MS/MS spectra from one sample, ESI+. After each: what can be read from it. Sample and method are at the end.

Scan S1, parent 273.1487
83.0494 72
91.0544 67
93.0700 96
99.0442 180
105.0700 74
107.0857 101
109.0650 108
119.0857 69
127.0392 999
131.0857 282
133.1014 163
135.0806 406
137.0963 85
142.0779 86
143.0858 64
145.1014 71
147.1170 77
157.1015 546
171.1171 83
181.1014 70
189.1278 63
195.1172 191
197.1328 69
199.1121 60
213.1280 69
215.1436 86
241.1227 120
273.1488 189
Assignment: Composition C17H21O3+; not identified further. Retention 9.4 min.
Peaks:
  83.0494 C5H7O+ loss of C12H14O2
  91.0544 C7H7+ loss of C10H14O3
  93.0700 C7H9+ loss of C10H12O3
  99.0442 C5H7O2+ loss of C12H14O
  105.0700 C8H9+ loss of C9H12O3
  107.0857 C8H11+ loss of C9H10O3
  109.0650 C7H9O+ loss of C10H12O2
  119.0857 C9H11+ loss of C8H10O3
  127.0392 C6H7O3+ loss of C11H14
  131.0857 C10H11+ loss of C7H10O3
  133.1014 C10H13+ loss of C7H8O3
  135.0806 C9H11O+ loss of C8H10O2
  137.0963 C9H13O+ loss of C8H8O2
  143.0858 C11H11+ loss of C6H10O3
  145.1014 C11H13+ loss of C6H8O3
  147.1170 C11H15+ loss of C6H6O3
  157.1015 C12H13+ loss of C5H8O3
  171.1171 C13H15+ loss of C4H6O3
  181.1014 C14H13+ loss of C3H8O3
  189.1278 C13H17O+ loss of C4H4O2
  195.1172 C15H15+ loss of C2H6O3
  197.1328 C15H17+ loss of C2H4O3
  199.1121 C14H15O+ loss of C3H6O2
  213.1280 C15H17O+ loss of C2H4O2
  215.1436 C15H19O+ loss of C2H2O2
  241.1227 C16H17O2+ loss of CH4O
  273.1488 C17H21O3+ precursor

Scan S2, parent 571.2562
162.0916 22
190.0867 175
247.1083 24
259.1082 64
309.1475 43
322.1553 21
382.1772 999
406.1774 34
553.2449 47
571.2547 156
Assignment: C32H35N4O6+; most likely C32H34N4O6 as [M+H]+. No structure assigned. Retention 9.4 min.
Peaks:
  190.0867 C11H12NO2+
  259.1082 C14H15N2O3+
  382.1772 C21H24N3O4+ loss of C11H11NO2
  553.2449 C32H33N4O5+ loss of H2O
  571.2547 C32H35N4O6+ precursor

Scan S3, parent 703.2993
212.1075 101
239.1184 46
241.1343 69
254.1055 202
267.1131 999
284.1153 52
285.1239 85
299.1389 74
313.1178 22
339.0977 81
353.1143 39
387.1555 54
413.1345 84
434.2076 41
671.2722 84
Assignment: No annotation. Retention 9.4 min.

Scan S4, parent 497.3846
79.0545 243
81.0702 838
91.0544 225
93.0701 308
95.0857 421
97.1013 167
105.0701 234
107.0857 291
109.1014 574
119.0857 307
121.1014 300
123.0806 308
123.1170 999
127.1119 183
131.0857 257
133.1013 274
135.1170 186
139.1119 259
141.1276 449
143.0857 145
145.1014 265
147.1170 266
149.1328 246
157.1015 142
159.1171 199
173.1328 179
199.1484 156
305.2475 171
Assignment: Best ion formula, uncertain: C29H53O6+. Retention 9.4 min.
Peaks:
  79.0545 C6H7+
  81.0702 C6H9+
  91.0544 C7H7+
  93.0701 C7H9+
  95.0857 C7H11+
  97.1013 C7H13+
  105.0701 C8H9+
  107.0857 C8H11+
  109.1014 C8H13+
  119.0857 C9H11+
  121.1014 C9H13+
  123.0806 C8H11O+
  123.1170 C9H15+
  127.1119 C8H15O+
  131.0857 C10H11+
  133.1013 C10H13+
  135.1170 C10H15+
  139.1119 C9H15O+
  141.1276 C9H17O+
  143.0857 C11H11+
  145.1014 C11H13+
  147.1170 C11H15+
  149.1328 C11H17+
  157.1015 C12H13+
  159.1171 C12H15+
  173.1328 C13H17+
  199.1484 C15H19+
  305.2475 C20H33O2+ loss of C9H20O4

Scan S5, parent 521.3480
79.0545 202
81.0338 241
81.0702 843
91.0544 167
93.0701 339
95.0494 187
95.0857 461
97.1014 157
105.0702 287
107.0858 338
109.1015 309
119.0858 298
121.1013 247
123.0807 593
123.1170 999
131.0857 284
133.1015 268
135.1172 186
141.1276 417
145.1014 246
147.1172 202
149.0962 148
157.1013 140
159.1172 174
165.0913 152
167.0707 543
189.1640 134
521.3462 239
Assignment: Composition C30H49O7+; not identified further. Retention 9.5 min.
Peaks:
  79.0545 C6H7+
  81.0338 C5H5O+
  81.0702 C6H9+
  91.0544 C7H7+
  93.0701 C7H9+
  95.0494 C6H7O+
  95.0857 C7H11+
  97.1014 C7H13+
  105.0702 C8H9+
  107.0858 C8H11+
  109.1015 C8H13+
  119.0858 C9H11+
  121.1013 C9H13+
  123.0807 C8H11O+
  123.1170 C9H15+
  131.0857 C10H11+
  133.1015 C10H13+
  135.1172 C10H15+
  141.1276 C9H17O+
  145.1014 C11H13+
  147.1172 C11H15+
  149.0962 C10H13O+
  157.1013 C12H13+
  159.1172 C12H15+
  165.0913 C10H13O2+
  167.0707 C9H11O3+
  189.1640 C14H21+
  521.3462 C30H49O7+ precursor

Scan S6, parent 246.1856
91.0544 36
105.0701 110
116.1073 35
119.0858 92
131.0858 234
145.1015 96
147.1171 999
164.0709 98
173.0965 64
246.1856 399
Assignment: Composition C16H24NO+; not identified further. Retention 9.5 min.
Peaks:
  105.0701 C8H9+ loss of C8H15NO
  119.0858 C9H11+ loss of C7H13NO
  131.0858 C10H11+ loss of C6H13NO
  145.1015 C11H13+ loss of C5H11NO
  147.1171 C11H15+ loss of C5H9NO
  173.0965 C12H13O+ loss of C4H11N
  246.1856 C16H24NO+ precursor

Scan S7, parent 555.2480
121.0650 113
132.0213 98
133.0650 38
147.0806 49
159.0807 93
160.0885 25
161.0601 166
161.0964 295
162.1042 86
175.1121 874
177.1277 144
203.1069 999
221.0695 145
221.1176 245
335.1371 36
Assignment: No confident match or formula. Retention 9.5 min.

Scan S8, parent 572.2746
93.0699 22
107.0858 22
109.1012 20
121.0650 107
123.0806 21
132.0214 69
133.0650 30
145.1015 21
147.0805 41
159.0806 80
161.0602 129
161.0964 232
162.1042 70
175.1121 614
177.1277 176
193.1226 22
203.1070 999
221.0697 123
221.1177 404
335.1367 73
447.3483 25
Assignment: No annotation. Retention 9.5 min.

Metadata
Source given for the study: environmental samples
Acquired on: Q Exactive
Preparation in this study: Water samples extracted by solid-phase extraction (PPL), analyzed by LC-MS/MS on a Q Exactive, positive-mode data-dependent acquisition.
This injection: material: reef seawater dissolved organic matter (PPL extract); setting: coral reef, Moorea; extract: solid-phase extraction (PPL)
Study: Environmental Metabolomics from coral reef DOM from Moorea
